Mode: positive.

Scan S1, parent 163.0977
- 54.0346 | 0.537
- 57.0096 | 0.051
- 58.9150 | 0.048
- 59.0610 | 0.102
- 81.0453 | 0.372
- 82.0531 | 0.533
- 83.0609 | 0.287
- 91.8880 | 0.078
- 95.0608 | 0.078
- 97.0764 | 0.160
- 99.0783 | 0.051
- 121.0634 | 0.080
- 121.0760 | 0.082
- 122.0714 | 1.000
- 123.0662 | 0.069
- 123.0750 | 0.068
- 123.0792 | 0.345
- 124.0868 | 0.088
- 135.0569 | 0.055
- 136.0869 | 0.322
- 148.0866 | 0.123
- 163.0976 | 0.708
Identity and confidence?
The ion is C8H11N4+. tR 7.5 min.
Assigned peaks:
- 163.0976 = C8H11N4+ precursor
- 136.0869 = C7H10N3+
- 124.0868 = C6H10N3+
- 123.0792 = C6H9N3+•
- 123.0662 = C5H7N4+
- 122.0714 = C6H8N3+
- 121.0760 = C7H9N2+
- 97.0764 = C5H9N2+
- 95.0608 = C5H7N2+
- 83.0609 = C4H7N2+
- 81.0453 = C4H5N2+
- 59.0610 = C2H7N2+
- 54.0346 = C3H4N+

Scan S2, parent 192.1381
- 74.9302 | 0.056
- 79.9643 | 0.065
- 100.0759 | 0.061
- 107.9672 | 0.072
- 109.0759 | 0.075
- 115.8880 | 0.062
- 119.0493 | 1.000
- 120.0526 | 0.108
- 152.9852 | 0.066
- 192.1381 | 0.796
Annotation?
The ion is C12H18NO+. Class: Benzene and substituted derivatives. tR 7.5 min.
Assigned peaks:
- 192.1381 = C12H18NO+ precursor
- 119.0493 = C8H7O+
- 100.0759 = C5H10NO+

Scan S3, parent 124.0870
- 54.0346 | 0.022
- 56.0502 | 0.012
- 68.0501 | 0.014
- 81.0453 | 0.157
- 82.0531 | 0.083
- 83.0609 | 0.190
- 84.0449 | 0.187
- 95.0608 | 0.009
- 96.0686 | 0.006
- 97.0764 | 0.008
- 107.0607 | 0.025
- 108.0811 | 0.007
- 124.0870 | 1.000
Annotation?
The ion is C6H10N3+. tR 7.6 min.
Assigned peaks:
- 124.0870 = C6H10N3+ precursor
- 107.0607 = C6H7N2+
- 97.0764 = C5H9N2+
- 95.0608 = C5H7N2+
- 83.0609 = C4H7N2+
- 81.0453 = C4H5N2+
- 68.0501 = C4H6N+
- 56.0502 = C3H6N+
- 54.0346 = C3H4N+

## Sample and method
Species: Homo sapiens
Mass spectrometer: Q Exactive
Study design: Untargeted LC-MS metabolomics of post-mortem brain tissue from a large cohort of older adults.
Material: brain tissue
Study: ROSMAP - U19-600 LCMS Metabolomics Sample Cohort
